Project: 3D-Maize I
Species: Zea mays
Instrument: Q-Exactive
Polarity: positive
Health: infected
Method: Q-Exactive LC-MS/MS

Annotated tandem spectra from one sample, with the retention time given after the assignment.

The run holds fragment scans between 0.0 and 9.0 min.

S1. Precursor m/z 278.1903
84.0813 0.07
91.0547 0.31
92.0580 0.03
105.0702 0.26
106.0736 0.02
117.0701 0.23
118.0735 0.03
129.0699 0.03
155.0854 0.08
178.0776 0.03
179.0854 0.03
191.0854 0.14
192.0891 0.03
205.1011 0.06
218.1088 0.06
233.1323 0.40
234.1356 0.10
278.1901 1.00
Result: Composition C20H24N+; not identified further. Likely class: Dibenzocycloheptenes. Retention 3.8 min.
Fragment ions: 278.1901 = C20H24N+ precursor; 233.1323 = C18H17+ (loss of C2H7N); 218.1088 = C17H14+•; 205.1011 = C16H13+ (loss of C4H11N); 191.0854 = C15H11+ (loss of C5H13N); 179.0854 = C14H11+ (loss of C6H13N); 155.0854 = C12H11+ (loss of C8H13N); 129.0699 = C10H9+ (loss of C10H15N); 117.0701 = C9H9+ (loss of C11H15N); 105.0702 = C8H9+ (loss of C12H15N); 91.0547 = C7H7+ (loss of C13H17N); 84.0813 = C5H10N+ (loss of C15H14)

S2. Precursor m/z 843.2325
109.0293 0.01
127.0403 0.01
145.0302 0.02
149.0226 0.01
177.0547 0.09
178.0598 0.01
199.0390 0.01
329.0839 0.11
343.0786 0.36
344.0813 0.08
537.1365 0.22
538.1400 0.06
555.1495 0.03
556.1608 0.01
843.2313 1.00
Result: [M+Na]+ of C38H44O20: Smiglaside C (Not validated), COc1cc(C=CC(=O)OCC2OC(CO)(OC3OC(COC(C)=O)C(OC(C)=O)C(O)C3OC(C)=O)C(OC(=O)C=Cc3ccc(O)c(OC)c3)C2O)ccc1O, or an isomer much like it. Likely class: Carboxylic acids and derivatives. Retention 3.7 min.
Fragment ions: 843.2313 = C38H44NaO20+ precursor; 537.1365 = C26H26NaO11+; 343.0786 = C16H16NaO7+; 329.0839 = C12H18NaO9+; 177.0547 = C10H9O3+
Ranked candidates for C38H44O20 [M+Na]+: Smiglaside C (Not validated), COc1cc(C=CC(=O)OCC2OC(CO)(OC3OC(COC(C)=O)C(OC(C)=O)C(O)C3OC(C)=O)C(OC(=O)C=Cc3ccc(O)c(OC)c3)C2O)ccc1O (42%); COc1cc(C=CC(=O)OCC2OC(COC(C)=O)(OC3OC(COC(C)=O)C(O)C(O)C3OC(C)=O)C(OC(=O)C=Cc3ccc(O)c(OC)c3)C2O)ccc1O (4%); other (54%)

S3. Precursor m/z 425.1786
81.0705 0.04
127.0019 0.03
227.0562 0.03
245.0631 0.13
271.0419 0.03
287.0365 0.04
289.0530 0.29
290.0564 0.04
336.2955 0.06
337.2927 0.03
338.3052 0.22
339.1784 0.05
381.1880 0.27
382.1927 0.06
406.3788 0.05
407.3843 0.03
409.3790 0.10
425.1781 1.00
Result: Ion C19H30NaO9+, likely [M+Na]+ of C19H30O9; structure open. Retention 3.7 min.
Fragment ions: 425.1781 = C19H30NaO9+ precursor; 381.1880 = C18H30NaO7+ (loss of CO2); 339.1784 = C16H28NaO6+ (loss of C3H2O3); 289.0530 = C9H14NaO9+ (loss of C10H16); 271.0419 = C9H12NaO8+ (loss of C10H18O); 245.0631 = C8H14NaO7+ (loss of C11H16O2); 227.0562 = C10H11O6+ (loss of C9H19NaO3); 81.0705 = C6H9+
Ranked candidates for C19H30O9 [M+Na]+: C=CC(C)(CCC=C(C)C)OC1OC(COC(=O)CC(=O)O)C(O)C(O)C1O (13%); CC(C)=CCCC(C)=CCOC1OC(COC(=O)CC(=O)O)C(O)C(O)C1O (11%); other (76%)

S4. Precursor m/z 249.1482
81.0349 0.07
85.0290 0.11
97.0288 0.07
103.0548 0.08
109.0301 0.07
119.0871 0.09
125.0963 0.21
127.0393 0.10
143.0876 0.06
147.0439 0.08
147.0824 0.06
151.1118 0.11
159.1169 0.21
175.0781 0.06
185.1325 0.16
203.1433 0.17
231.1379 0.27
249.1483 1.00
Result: Composition C15H21O3+; not identified further. Retention 3.8 min.
Fragment ions: 249.1483 = C15H21O3+ precursor; 231.1379 = C15H19O2+ (loss of H2O); 203.1433 = C14H19O+ (loss of CH2O2); 185.1325 = C14H17+ (loss of CH2O2 + H2O); 159.1169 = C12H15+ (loss of C3H6O3); 151.1118 = C10H15O+ (loss of C5H6O2); 147.0439 = C9H7O2+ (loss of C6H14O); 127.0393 = C6H7O3+ (loss of C9H14); 125.0963 = C8H13O+ (loss of C7H8O2); 103.0548 = C8H7+ (loss of C7H14O3); 97.0288 = C5H5O2+ (loss of C10H16O); 85.0290 = C4H5O2+ (loss of C11H16O)

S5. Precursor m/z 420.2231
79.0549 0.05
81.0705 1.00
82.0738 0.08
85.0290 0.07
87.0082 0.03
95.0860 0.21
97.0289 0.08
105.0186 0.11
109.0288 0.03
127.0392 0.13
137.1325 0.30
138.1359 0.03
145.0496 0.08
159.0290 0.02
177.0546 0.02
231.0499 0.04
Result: Ion C19H34NO9+, likely [M+NH4]+ of C19H30O9; structure open. Retention 3.7 min.
Fragment ions: 231.0499 = C9H11O7+ (loss of C10H23NO2); 145.0496 = C6H9O4+; 137.1325 = C10H17+; 127.0392 = C6H7O3+; 105.0186 = C3H5O4+; 97.0289 = C5H5O2+; 95.0860 = C7H11+; 85.0290 = C4H5O2+; 81.0705 = C6H9+; 79.0549 = C6H7+
Ranked candidates for C19H30O9 [M+NH4]+: C=CC(C)(CCC=C(C)C)OC1OC(COC(=O)CC(=O)O)C(O)C(O)C1O (44%); CC(C)=CCCC(C)=CCOC1OC(COC(=O)CC(=O)O)C(O)C(O)C1O (33%); other (23%)

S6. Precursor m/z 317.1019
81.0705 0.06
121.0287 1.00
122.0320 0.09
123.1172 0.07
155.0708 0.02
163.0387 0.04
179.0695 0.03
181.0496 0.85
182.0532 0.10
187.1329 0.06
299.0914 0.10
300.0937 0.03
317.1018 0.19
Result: Ion C17H17O6+, likely [M+H]+ of C17H16O6; structure open. Retention 3.7 min.
Fragment ions: 317.1018 = C17H17O6+ precursor; 299.0914 = C17H15O5+ (loss of H2O); 181.0496 = C9H9O4+ (loss of C8H8O2); 121.0287 = C7H5O2+ (loss of C10H12O4); 81.0705 = C6H9+
Ranked candidates for C17H16O6 [M+H]+: COc1cc(O)c(C(=O)CC(=O)c2ccc(O)cc2)c(OC)c1 (13%); other (87%)

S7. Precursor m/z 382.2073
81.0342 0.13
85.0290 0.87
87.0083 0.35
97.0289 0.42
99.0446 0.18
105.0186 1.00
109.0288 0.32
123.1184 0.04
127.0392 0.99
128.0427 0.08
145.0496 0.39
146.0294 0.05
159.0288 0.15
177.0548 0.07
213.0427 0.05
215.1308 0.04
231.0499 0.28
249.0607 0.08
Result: Ion C16H32NO9+, likely [M+NH4]+ of C16H28O9; structure open. Likely class: Fatty Acyls. Retention 3.2 min.
Fragment ions: 177.0548 = C10H9O3+; 159.0288 = C6H7O5+; 145.0496 = C6H9O4+; 127.0392 = C6H7O3+; 109.0288 = C6H5O2+; 105.0186 = C3H5O4+; 99.0446 = C5H7O2+; 97.0289 = C5H5O2+; 87.0083 = C3H3O3+; 85.0290 = C4H5O2+; 81.0342 = C5H5O+

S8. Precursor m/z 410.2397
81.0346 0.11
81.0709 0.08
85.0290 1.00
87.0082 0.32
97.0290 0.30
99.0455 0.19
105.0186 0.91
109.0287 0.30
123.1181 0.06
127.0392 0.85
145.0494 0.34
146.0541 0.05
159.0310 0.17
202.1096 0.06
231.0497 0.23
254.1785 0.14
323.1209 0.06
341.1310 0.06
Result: Ion C18H36NO9+, likely [M+NH4]+ of C18H32O9; structure open. Retention 4.0 min.
Fragment ions: 159.0310 = C9H5NO2+•; 145.0494 = C6H9O4+; 127.0392 = C6H7O3+; 109.0287 = C6H5O2+; 105.0186 = C3H5O4+; 97.0290 = C5H5O2+; 87.0082 = C3H3O3+; 85.0290 = C4H5O2+; 81.0709 = C6H9+; 81.0346 = C5H5O+
Ranked candidates for C18H32O9 [M+NH4]+: CCCCCCCCCOC1OC(COC(=O)CC(=O)O)C(O)C(O)C1O (in silico) (13%); other (87%)

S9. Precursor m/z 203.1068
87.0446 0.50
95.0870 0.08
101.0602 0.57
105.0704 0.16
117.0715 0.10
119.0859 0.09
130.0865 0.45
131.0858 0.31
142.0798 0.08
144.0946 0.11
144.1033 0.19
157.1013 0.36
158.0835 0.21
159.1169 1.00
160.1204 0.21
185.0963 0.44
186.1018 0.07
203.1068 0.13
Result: Composition C13H15O2+; not identified further. Retention 4.0 min.
Fragment ions: 203.1068 = C13H15O2+ precursor; 185.0963 = C13H13O+ (loss of H2O); 159.1169 = C12H15+ (loss of CO2); 157.1013 = C12H13+ (loss of CH2O2); 144.0946 = C11H12+•; 131.0858 = C10H11+ (loss of C3H4O2); 119.0859 = C9H11+ (loss of C4H4O2); 105.0704 = C8H9+ (loss of C5H6O2); 101.0602 = C5H9O2+ (loss of C8H6); 87.0446 = C4H7O2+ (loss of C9H8)

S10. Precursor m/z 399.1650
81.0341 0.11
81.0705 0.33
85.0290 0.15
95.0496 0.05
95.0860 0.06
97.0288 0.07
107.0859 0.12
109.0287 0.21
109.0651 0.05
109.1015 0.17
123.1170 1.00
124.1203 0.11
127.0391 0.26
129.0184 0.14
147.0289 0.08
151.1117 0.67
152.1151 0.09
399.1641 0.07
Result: Composition C19H27O9+; not identified further. Retention 3.8 min.
Fragment ions: 399.1641 = C19H27O9+ precursor; 151.1117 = C10H15O+; 147.0289 = C5H7O5+; 129.0184 = C5H5O4+; 127.0391 = C6H7O3+; 123.1170 = C9H15+; 109.1015 = C8H13+; 109.0651 = C7H9O+; 109.0287 = C6H5O2+; 107.0859 = C8H11+; 97.0288 = C5H5O2+; 95.0860 = C7H11+; 95.0496 = C6H7O+; 85.0290 = C4H5O2+; 81.0705 = C6H9+; 81.0341 = C5H5O+

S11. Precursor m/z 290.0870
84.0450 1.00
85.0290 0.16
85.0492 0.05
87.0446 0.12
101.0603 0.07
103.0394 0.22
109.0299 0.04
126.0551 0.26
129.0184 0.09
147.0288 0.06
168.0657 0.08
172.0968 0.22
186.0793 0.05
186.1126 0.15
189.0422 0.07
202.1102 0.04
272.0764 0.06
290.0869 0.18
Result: Best ion formula, uncertain: C11H16NO8+. Retention 3.8 min.
Fragment ions: 290.0869 = C11H16NO8+ precursor; 272.0764 = C11H14NO7+ (loss of H2O); 172.0968 = C8H14NO3+ (loss of C3H2O5); 168.0657 = C8H10NO3+ (loss of C3H6O5); 147.0288 = C5H7O5+ (loss of C6H9NO3); 129.0184 = C5H5O4+ (loss of C6H11NO4); 126.0551 = C6H8NO2+ (loss of C5H8O6); 103.0394 = C4H7O3+ (loss of C7H9NO5); 101.0603 = C5H9O2+ (loss of C6H7NO6); 87.0446 = C4H7O2+; 85.0290 = C4H5O2+; 84.0450 = C4H6NO+

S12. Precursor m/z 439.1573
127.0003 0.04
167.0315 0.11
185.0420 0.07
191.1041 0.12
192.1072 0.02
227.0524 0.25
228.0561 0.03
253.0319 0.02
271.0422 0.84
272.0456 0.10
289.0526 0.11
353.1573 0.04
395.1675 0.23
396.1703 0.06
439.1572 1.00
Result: Ion C19H28NaO10+, likely [M+Na]+ of C19H28O10; structure open. Retention 3.8 min.
Fragment ions: 439.1572 = C19H28NaO10+ precursor; 395.1675 = C18H28NaO8+ (loss of CO2); 353.1573 = C16H26NaO7+ (loss of C3H2O3); 289.0526 = C9H14NaO9+ (loss of C10H14O); 271.0422 = C9H12NaO8+ (loss of C10H16O2); 227.0524 = C8H12NaO6+; 191.1041 = C10H16NaO2+; 185.0420 = C6H10NaO5+; 167.0315 = C6H8NaO4+; 127.0003 = C3H4NaO4+
Ranked candidates for C19H28O10 [M+Na]+: CC(C)=CCCC(C)=CC(=O)OC1OC(COC(=O)CC(=O)O)C(O)C(O)C1O (in silico) (10%); other (90%)

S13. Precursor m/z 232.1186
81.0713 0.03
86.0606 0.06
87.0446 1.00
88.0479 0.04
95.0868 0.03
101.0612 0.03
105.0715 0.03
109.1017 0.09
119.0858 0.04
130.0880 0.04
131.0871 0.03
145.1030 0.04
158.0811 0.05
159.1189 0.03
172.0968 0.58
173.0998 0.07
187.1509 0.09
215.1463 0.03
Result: Ion C10H18NO5+, likely [M+H]+ of C10H17NO5; structure open. Likely class: Carboxylic acids and derivatives. Retention 3.4 min.
Fragment ions: 172.0968 = C8H14NO3+ (loss of C2H4O2); 158.0811 = C7H12NO3+ (loss of C3H6O2); 109.1017 = C8H13+ (loss of C2H5NO5); 87.0446 = C4H7O2+ (loss of C6H11NO3); 86.0606 = C4H8NO+ (loss of C6H10O4)
Ranked candidates for C10H17NO5 [M+H]+: 2-[acetyl(2-acetyloxyethyl)amino]ethyl acetate, CC(=O)OCCN(CCOC(C)=O)C(C)=O (51%); other (49%)

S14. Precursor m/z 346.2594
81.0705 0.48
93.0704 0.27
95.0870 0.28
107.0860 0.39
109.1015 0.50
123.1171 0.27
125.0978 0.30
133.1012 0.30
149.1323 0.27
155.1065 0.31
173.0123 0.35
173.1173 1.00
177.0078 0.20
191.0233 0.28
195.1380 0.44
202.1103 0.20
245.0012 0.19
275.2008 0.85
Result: Composition C18H36NO5+; not identified further. Retention 3.6 min.
Fragment ions: 275.2008 = C18H27O2+ (loss of H9NO3); 173.1173 = C9H17O3+ (loss of C9H19NO2); 155.1065 = C9H15O2+ (loss of C9H21NO3); 149.1323 = C11H17+ (loss of C7H19NO5); 133.1012 = C10H13+; 123.1171 = C9H15+; 109.1015 = C8H13+; 107.0860 = C8H11+; 93.0704 = C7H9+; 81.0705 = C6H9+

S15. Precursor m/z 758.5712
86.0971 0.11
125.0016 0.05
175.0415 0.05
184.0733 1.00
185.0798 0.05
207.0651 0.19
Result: [M+H]+ of PC 34:2, C42H80NO8P (rule-based lipid annotation). Only the total of carbons and double bonds is known. Retention 3.3 min.
Fragment ions: 207.0651 = C11H11O4+; 184.0733 = C5H15NO4P+; 86.0971 = C5H12N+

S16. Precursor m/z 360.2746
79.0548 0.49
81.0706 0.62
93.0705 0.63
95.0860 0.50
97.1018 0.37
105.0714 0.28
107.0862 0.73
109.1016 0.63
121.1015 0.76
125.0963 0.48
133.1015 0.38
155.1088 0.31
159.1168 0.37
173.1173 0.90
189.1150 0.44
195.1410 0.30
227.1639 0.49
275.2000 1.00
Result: Composition C19H38NO5+; not identified further. Retention 4.1 min.
Fragment ions: 275.2000 = C18H27O2+ (loss of CH11NO3); 227.1639 = C13H23O3+ (loss of C6H15NO2); 189.1150 = C12H15NO+•; 173.1173 = C9H17O3+ (loss of C10H21NO2); 159.1168 = C12H15+; 133.1015 = C10H13+; 125.0963 = C8H13O+; 121.1015 = C9H13+; 109.1016 = C8H13+; 107.0862 = C8H11+; 97.1018 = C7H13+; 95.0860 = C7H11+; 93.0705 = C7H9+; 81.0706 = C6H9+; 79.0548 = C6H7+

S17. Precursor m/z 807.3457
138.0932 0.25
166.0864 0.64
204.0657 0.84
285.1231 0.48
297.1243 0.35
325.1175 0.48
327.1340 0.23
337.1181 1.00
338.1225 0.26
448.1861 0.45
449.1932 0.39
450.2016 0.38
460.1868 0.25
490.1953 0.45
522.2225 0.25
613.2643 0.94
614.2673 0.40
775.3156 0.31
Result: Ion C41H51N4O13+, likely [M+H]+ of C41H50N4O13; structure open. Likely class: Tetrapyrroles and derivatives. Retention 3.4 min.
Fragment ions: 460.1868 = C26H26N3O5+; 450.2016 = C25H28N3O5+; 449.1932 = C22H29N2O8+; 448.1861 = C25H26N3O5+; 337.1181 = C19H17N2O4+; 327.1340 = C18H19N2O4+; 325.1175 = C18H17N2O4+; 297.1243 = C17H17N2O3+; 285.1231 = C16H17N2O3+; 204.0657 = C11H10NO3+; 166.0864 = C9H12NO2+
Ranked candidates for C41H50N4O13 [M+H]+: C=CC1=C(C)C(Cc2[nH]c(C3c4[nH]c(Cc5[nH]c(C=O)c(C)c5CCOC5OC(CO)C(O)C(O)C5O)c(C)c4C(=O)C3C(=O)OC)c(CCC(=O)O)c2C)NC1=O (47%); other (53%)

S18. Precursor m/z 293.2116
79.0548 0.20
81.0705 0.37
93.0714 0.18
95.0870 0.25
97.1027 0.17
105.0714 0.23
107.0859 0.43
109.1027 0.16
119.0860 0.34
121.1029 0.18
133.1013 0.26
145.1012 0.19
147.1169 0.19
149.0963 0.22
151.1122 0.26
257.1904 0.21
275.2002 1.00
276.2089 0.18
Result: Composition C18H29O3+; not identified further. Likely class: Fatty Acyls. Retention 3.6 min.
Fragment ions: 276.2089 = C18H28O2+•; 275.2002 = C18H27O2+ (loss of H2O); 257.1904 = C18H25O+ (loss of 2 H2O); 151.1122 = C10H15O+ (loss of C8H14O2); 149.0963 = C10H13O+ (loss of C8H16O2); 147.1169 = C11H15+ (loss of C7H14O3); 145.1012 = C11H13+ (loss of C7H16O3); 133.1013 = C10H13+ (loss of C8H16O3); 119.0860 = C9H11+ (loss of C9H18O3); 107.0859 = C8H11+ (loss of C10H18O3); 81.0705 = C6H9+; 79.0548 = C6H7+

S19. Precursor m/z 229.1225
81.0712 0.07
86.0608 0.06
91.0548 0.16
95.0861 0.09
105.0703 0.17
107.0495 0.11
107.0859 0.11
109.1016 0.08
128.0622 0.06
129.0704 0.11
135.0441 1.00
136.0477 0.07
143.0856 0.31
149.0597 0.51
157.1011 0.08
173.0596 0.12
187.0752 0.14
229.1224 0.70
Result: Composition C15H17O2+; not identified further. Retention 4.1 min.
Fragment ions: 229.1224 = C15H17O2+ precursor; 187.0752 = C12H11O2+ (loss of C3H6); 173.0596 = C11H9O2+ (loss of C4H8); 157.1011 = C12H13+ (loss of C3H4O2); 149.0597 = C9H9O2+ (loss of C6H8); 143.0856 = C11H11+ (loss of C4H6O2); 135.0441 = C8H7O2+ (loss of C7H10); 129.0704 = C10H9+ (loss of C5H8O2); 109.1016 = C8H13+ (loss of C7H4O2); 107.0859 = C8H11+ (loss of C7H6O2); 107.0495 = C7H7O+ (loss of C8H10O); 105.0703 = C8H9+ (loss of C7H8O2); 95.0861 = C7H11+ (loss of C8H6O2); 91.0548 = C7H7+ (loss of C8H10O2)

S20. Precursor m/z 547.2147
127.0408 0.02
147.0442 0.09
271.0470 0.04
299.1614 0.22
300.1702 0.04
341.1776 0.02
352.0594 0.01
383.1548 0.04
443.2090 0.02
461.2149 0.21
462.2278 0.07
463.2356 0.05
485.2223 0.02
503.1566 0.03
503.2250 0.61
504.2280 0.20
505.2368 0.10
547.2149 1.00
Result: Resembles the [M+Na]+ spectrum of a known compound (C=C1CCC2C(C)(COC3OC(COC(=O)CC(=O)O)C(O)C(O)C3O)CCCC2(C)C1CCC1=CCOC1=O, m/z 589.2619); the precursor differs by -C3H6. That gives C26H36O11 ([M+Na]+). The link is tentative. Retention 3.7 min.
Fragment ions: 547.2149 = C26H36NaO11+ precursor; 503.2250 = C25H36NaO9+ (loss of CO2); 461.2149 = C23H34NaO8+ (loss of C3H2O3); 443.2090 = C25H31O7+ (loss of CH5NaO4); 299.1614 = C17H24NaO3+

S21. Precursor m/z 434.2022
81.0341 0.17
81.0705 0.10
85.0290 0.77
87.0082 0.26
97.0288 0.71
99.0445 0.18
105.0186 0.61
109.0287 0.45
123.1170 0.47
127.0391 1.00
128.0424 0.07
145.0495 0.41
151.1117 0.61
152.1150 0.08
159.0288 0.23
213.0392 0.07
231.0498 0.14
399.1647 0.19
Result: Ion C19H32NO10+, likely [M+NH4]+ of C19H28O10; structure open. Retention 3.8 min.
Fragment ions: 399.1647 = C19H27O9+ (loss of H2O + NH3); 231.0498 = C9H11O7+; 213.0392 = C9H9O6+; 159.0288 = C6H7O5+; 151.1117 = C10H15O+; 145.0495 = C6H9O4+; 127.0391 = C6H7O3+; 123.1170 = C9H15+; 109.0287 = C6H5O2+; 105.0186 = C3H5O4+; 99.0445 = C5H7O2+; 97.0288 = C5H5O2+; 87.0082 = C3H3O3+; 85.0290 = C4H5O2+; 81.0705 = C6H9+; 81.0341 = C5H5O+

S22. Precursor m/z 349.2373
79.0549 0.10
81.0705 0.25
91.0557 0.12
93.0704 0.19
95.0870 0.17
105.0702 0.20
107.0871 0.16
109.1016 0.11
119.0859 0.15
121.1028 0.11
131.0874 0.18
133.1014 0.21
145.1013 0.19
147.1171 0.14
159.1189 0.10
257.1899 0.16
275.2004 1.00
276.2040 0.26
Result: Composition C21H33O4+; not identified further. Retention 4.1 min.
Fragment ions: 275.2004 = C18H27O2+ (loss of C3H6O2); 257.1899 = C18H25O+ (loss of C3H8O3); 147.1171 = C11H15+; 145.1013 = C11H13+; 133.1014 = C10H13+; 119.0859 = C9H11+; 109.1016 = C8H13+; 105.0702 = C8H9+; 93.0704 = C7H9+; 81.0705 = C6H9+; 79.0549 = C6H7+
Ranked candidates for C21H34O5 [M+H-H2O]+: CCC=CCC1C(=O)C=CC1CCCCCCCC(=O)OCC(O)CO (38%); other (62%)

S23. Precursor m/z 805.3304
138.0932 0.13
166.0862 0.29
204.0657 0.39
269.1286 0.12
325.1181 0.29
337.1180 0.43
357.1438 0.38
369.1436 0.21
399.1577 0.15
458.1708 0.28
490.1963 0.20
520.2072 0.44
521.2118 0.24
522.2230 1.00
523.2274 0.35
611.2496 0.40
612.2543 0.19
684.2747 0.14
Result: Ion C41H49N4O13+, likely [M+H]+ of C41H48N4O13; structure open. Likely class: Tetrapyrroles and derivatives. Retention 3.2 min.
Fragment ions: 684.2747 = C34H42N3O12+ (loss of C7H7NO); 522.2230 = C28H32N3O7+; 520.2072 = C28H30N3O7+; 458.1708 = C26H24N3O5+; 399.1577 = C21H23N2O6+; 369.1436 = C20H21N2O5+; 357.1438 = C19H21N2O5+; 337.1180 = C19H17N2O4+; 325.1181 = C18H17N2O4+; 269.1286 = C16H17N2O2+; 204.0657 = C11H10NO3+; 166.0862 = C9H12NO2+
Ranked candidates for C41H48N4O13 [M+H]+: Ep-PxB-5, C=CC1=C(C)C(=Cc2[nH]c(C3c4[nH]c(Cc5[nH]c(C=O)c(C)c5CCOC5OC(CO)C(O)C(O)C5O)c(C)c4C(=O)C3C(=O)OC)c(CCC(=O)O)c2C)NC1=O (30%); other (70%)

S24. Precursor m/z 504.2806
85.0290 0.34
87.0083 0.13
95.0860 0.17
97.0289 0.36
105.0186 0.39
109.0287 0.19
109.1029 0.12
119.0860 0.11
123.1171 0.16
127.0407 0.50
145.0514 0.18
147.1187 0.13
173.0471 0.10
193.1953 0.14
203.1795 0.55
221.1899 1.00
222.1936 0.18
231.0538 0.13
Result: Ion C24H42NO10+, likely [M+NH4]+ of C24H38O10; structure open. Retention 3.8 min.
Fragment ions: 231.0538 = C12H9NO4+•; 221.1899 = C15H25O+; 203.1795 = C15H23+; 193.1953 = C14H25+; 123.1171 = C9H15+; 119.0860 = C9H11+; 109.0287 = C6H5O2+; 105.0186 = C3H5O4+; 97.0289 = C5H5O2+; 95.0860 = C7H11+; 87.0083 = C3H3O3+; 85.0290 = C4H5O2+

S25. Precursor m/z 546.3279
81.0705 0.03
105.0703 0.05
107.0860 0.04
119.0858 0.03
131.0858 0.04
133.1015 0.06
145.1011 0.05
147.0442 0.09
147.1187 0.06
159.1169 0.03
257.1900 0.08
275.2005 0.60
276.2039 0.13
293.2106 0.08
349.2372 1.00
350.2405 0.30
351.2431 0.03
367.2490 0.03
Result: Ion C27H48NO10+, likely [M+NH4]+ of C27H44O10; structure open. Retention 4.1 min.
Fragment ions: 349.2372 = C21H33O4+ (loss of C6H15NO6); 293.2106 = C18H29O3+; 275.2005 = C18H27O2+; 257.1900 = C18H25O+; 147.0442 = C9H7O2+; 145.1011 = C11H13+; 133.1015 = C10H13+; 105.0703 = C8H9+
